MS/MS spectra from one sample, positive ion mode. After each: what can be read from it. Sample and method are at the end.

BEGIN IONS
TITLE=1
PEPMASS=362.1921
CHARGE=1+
56.050 5 C3H6N+
70.066 15 C4H8N+
72.081 10 C4H10N+
74.060 14 C3H8NO+
84.045 11 C4H6NO+
84.081 30 C5H10N+
86.097 100 C5H12N+
87.100 6
101.071 8 C4H9N2O+
102.055 7 C4H8NO2+
110.071 7 C5H8N3+
116.071 5 C5H10NO2+
120.066 15
129.102 14
130.050 6 C5H8NO3+
130.087 8
131.118 6 C6H15N2O+
142.123 9 C8H16NO+
143.118 5 C7H15N2O+
148.061 12 C5H10NO4+
166.087 5 C9H12NO2+ (loss of C6H16N2O5)
187.144 64 C9H19N2O2+ (loss of C6H9NO5)
188.148 6
197.129 9 C10H17N2O2+ (loss of C5H11NO5)
201.124 14 C9H17N2O3+ (loss of C6H11NO4)
215.140 29 C10H19N2O3+ (loss of C5H9NO4)
242.150 6 C11H20N3O3+ (loss of C4H8O4)
249.108 9 C9H17N2O6+ (loss of C6H11NO)
END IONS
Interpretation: Ion C15H28N3O7+, likely [M+H]+ of C15H27N3O7; structure open. Likely class: Polypeptides. Confidence 0.97. Elutes at 0.5 min.
Ranked candidates for C15H27N3O7 [M+H]+: 0.12 Leu-Thr-Glu, CC(C)CC(N)C(=O)NC(C(=O)NC(CCC(=O)O)C(=O)O)C(C)O; 0.09 Ile-Thr-Glu, CCC(C)C(N)C(=O)NC(C(=O)NC(CCC(=O)O)C(=O)O)C(C)O; 0.79 something else

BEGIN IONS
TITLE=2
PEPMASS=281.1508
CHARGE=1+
60.045 7 C2H6NO+
70.066 28 C4H8N+
72.081 17 C4H10N+
84.045 6 C4H6NO+ (loss of C10H15NO3)
84.081 48 C5H10N+ (loss of C9H11NO4)
86.097 31 C5H12N+ (loss of C9H9NO4)
87.032 6
87.044 5 C4H7O2+ (loss of C10H14N2O2)
91.054 7 C7H7+ (loss of C7H14N2O4)
110.060 7 C6H8NO+ (loss of C8H13NO3)
110.071 6
120.081 100
121.084 8
129.102 14
130.086 12
131.058 9
132.081 10 C9H10N+ (loss of C5H11NO4)
136.062 7
144.081 5 C10H10N+ (loss of C4H11NO4)
150.078 20
156.081 6 C11H10N+ (loss of C3H11NO4)
166.073 66
169.059 8
216.103 5 C13H14NO2+ (loss of CH7NO2)
234.113 34 C13H16NO3+ (loss of CH5NO)
235.117 7
262.107 15
281.149 50 precursor
END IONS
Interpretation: Ion formula C14H21N2O4+; adduct and structure open. Likely class: Carboxylic acids and derivatives. Confidence 0.96. Elutes at 0.6 min.

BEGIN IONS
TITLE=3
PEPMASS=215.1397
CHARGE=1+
55.055 3 C4H7+ (loss of C6H12N2O3)
70.066 11 C4H8N+ pyrrolinium (proline/pyrrolidine immonium)
72.081 55 C4H10N+ valine immonium
73.084 3
84.081 5 C5H10N+ (loss of C5H9NO3)
86.097 9 C5H12N+ (loss of C5H7NO3)
116.071 100 C5H10NO2+ (piece *N1CCCC1C(=O)O)
117.074 6
125.071 2 C6H9N2O+ (loss of C4H10O2)
129.102 4
130.086 1
147.113 2 C6H15N2O2+ (loss of C4H4O)
169.061 7
198.076 1
215.140 10 precursor
END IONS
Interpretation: C10H18N2O3, seen as [M+H]+. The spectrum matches Valylproline, CC(C)C(N)C(=O)N1CCCC1C(=O)O (MSI level 2). Compound class: Carboxylic acids and derivatives. May be an in-source fragment of scan 1. Elutes at 0.6 min.

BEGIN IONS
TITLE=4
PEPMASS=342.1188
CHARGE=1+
70.066 75 C4H8N+
72.081 45 C4H10N+
84.044 12 C4H6NO+
84.081 100 C5H10N+
86.097 47 C5H12N+
91.054 22 C7H7+
105.034 13 C7H5O+
110.071 19
116.071 31 C5H10NO2+
120.081 74
127.087 13
129.102 31
130.065 16 C9H8N+
130.086 22
132.081 11 C9H10N+
136.076 14 C8H10NO+
155.082 11
163.076 28 C10H11O2+ (loss of C5H9NO6)
166.087 46 C9H12NO2+ (loss of C6H8O6)
171.081 11 C12H11O+ (loss of C3H9NO7)
198.091 23 C13H12NO+ (loss of C2H8O7)
230.114 23
244.097 28 C14H14NO3+ (loss of CH6O5)
278.102 39 C14H16NO5+ (loss of CH2O2 + H2O)
296.112 22 C14H18NO6+ (loss of CH2O2)
306.097 66 C15H16NO6+ (loss of 2 H2O)
324.108 44 C15H18NO7+ (loss of H2O)
342.118 18 precursor
END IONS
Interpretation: Ion C15H20NO8+, likely [M+H]+ of C15H19NO8; structure open. Confidence 0.94. Elutes at 0.6 min.
Ranked candidates for C15H19NO8 [M+H]+: 0.15 O=C(O)C(Cc1ccccc1)NC(=O)C1OC(O)C(O)C(O)C1O (in silico); 0.03 O=CC(O)C(O)C(O)C(O)C(=O)NC(Cc1ccccc1)C(=O)O (in silico); 0.82 something else

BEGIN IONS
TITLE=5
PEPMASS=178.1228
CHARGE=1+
55.935 1
58.066 19 C3H8N+ (loss of C8H8O)
59.074 2
60.045 1
69.070 1
70.066 2 C4H8N+ (loss of C7H8O)
72.045 1
72.081 1
73.029 6
84.081 7 C5H10N+ (loss of C6H6O)
86.097 3 C5H12N+ (loss of C6H4O)
88.021 1
88.969 1
91.054 9 C7H7+ (loss of C4H9NO)
105.034 2 C7H5O+ (loss of C4H11N)
119.049 43 C8H7O+ (loss of C3H9N)
120.053 4
120.081 1
128.951 5
129.102 1
132.081 3 C9H10N+ (loss of C2H6O)
135.946 2
136.076 1
146.962 3
149.012 1
153.956 1
160.051 1
178.123 100 precursor
END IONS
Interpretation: Ion formula C11H16NO+; adduct and structure open. Confidence 1.00. Elutes at 0.6 min.
Ranked candidates for C11H16NO [M]+: 0.38 (2-formylphenyl)methyl-trimethylazanium, C[N+](C)(C)Cc1ccccc1C=O; 0.18 (3-formylphenyl)methyl-trimethylazanium, C[N+](C)(C)Cc1cccc(C=O)c1; 0.08 trimethyl(phenacyl)azanium, C[N+](C)(C)CC(=O)c1ccccc1; 0.05 (4-formylphenyl)methyl-trimethylazanium, C[N+](C)(C)Cc1ccc(C=O)cc1; 0.31 something else

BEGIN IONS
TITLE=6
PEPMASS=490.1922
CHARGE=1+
69.034 16 C4H5O+
70.066 42 C4H8N+
72.081 38 C4H10N+
84.045 18 C4H6NO+
84.081 85 C5H10N+
85.029 33 C4H5O2+
86.097 93 C5H12N+
97.029 24 C5H5O2+
102.055 18 C4H8NO2+
116.071 19 C5H10NO2+
120.081 41
127.039 16 C6H7O3+
129.102 87
130.086 23
132.082 20 C9H10N+
143.118 14
147.077 18
166.087 37 C9H12NO2+
178.086 14 C10H12NO2+
203.103 16
231.098 17
242.100 31
244.096 24 C14H14NO3+
263.175 26
264.123 32 C14H18NO4+
292.117 57 C15H18NO5+ (loss of C6H14O7)
310.128 100 C15H20NO6+ (loss of C6H12O6)
311.132 20
END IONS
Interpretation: Ion C21H32NO12+, likely [M+H]+ of C21H31NO12; structure open. Confidence 0.97. Elutes at 0.6 min.

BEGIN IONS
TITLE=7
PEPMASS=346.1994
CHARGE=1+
69.070 2
70.066 7 C4H8N+
72.081 43 C4H10N+
74.061 2
84.045 3
84.081 15 C5H10N+
86.097 100 C5H12N+
87.100 5
116.071 5 C5H10NO2+
129.102 9
130.086 3
150.092 6 C9H12NO+ (loss of C6H16N2O5)
168.102 3
183.113 2
185.165 55 C10H21N2O+ (loss of C5H7NO5)
186.113 20 C9H16NO3+ (loss of C6H12N2O3)
186.169 6
189.124 3
200.140 8 C9H18N3O2+ (loss of C6H10O4)
204.123 3
213.160 20 C11H21N2O2+ (loss of C4H7NO4)
215.139 3
228.135 2
233.114 5 C9H17N2O5+ (loss of C6H11NO)
247.129 2
293.149 13 C15H21N2O4+ (loss of 2 H2O + NH3)
311.160 11 C15H23N2O5+ (loss of H2O + NH3)
329.171 6 C15H25N2O6+ (loss of NH3)
END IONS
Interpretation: Ion C15H28N3O6+, likely [M+H]+ of C15H27N3O6; structure open. Likely class: Polypeptides. Confidence 0.99. Elutes at 0.6 min.
Ranked candidates for C15H27N3O6 [M+H]+: 0.07 Val-Leu-Asp, CC(C)CC(NC(=O)C(N)C(C)C)C(=O)NC(CC(=O)O)C(=O)O; 0.04 Val-Ile-Asp, CCC(C)C(NC(=O)C(N)C(C)C)C(=O)NC(CC(=O)O)C(=O)O; 0.89 something else

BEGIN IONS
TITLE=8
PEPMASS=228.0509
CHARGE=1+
68.050 5 C4H6N+ (loss of C5H4O6)
69.070 5
70.066 14
72.081 9
74.024 12 C2H4NO2+ (loss of C7H6O4)
84.045 29 C4H6NO+ (loss of C5H4O5)
84.081 11
86.097 18
96.045 9 C5H6NO+ (loss of C4H4O5)
110.024 7 C5H4NO2+ (loss of C4H6O4)
110.060 10 C6H8NO+ (loss of C3H2O5)
111.044 13 C6H7O2+ (loss of C3H3NO4)
114.055 9 C5H8NO2+ (loss of C4H2O4)
124.039 7 C6H6NO2+ (loss of C3H4O4)
126.055 5 C6H8NO2+ (loss of C3H2O4)
129.102 5
138.055 27 C7H8NO2+ (loss of C2H2O4)
139.039 100 C7H7O3+ (loss of C2H3NO3)
140.043 8
141.102 8
154.050 46 C7H8NO3+ (loss of C2H2O3)
156.066 11 C7H10NO3+ (loss of C2O3)
166.087 8
168.029 11 C7H6NO4+ (loss of C2H4O2)
182.045 34 C8H8NO4+ (loss of CH2O2)
186.040 11 C7H8NO5+ (loss of C2H2O)
200.056 20 C8H10NO5+ (loss of CO)
228.051 80 precursor
END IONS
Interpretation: Ion formula C9H10NO6+; adduct and structure open. Likely class: Carboxylic acids and derivatives. Confidence 0.99. Elutes at 0.6 min.

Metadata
Species: Mus musculus
Acquired on: QExactive
Study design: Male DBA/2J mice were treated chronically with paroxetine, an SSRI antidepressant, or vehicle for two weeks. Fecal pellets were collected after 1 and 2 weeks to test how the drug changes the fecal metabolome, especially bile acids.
Run details: time: 2 weeks; strain: DBA/2J; material: feces
Dataset: Mouse Paroxetine administration
Tags: fecal metabolome, paroxetine, mouse
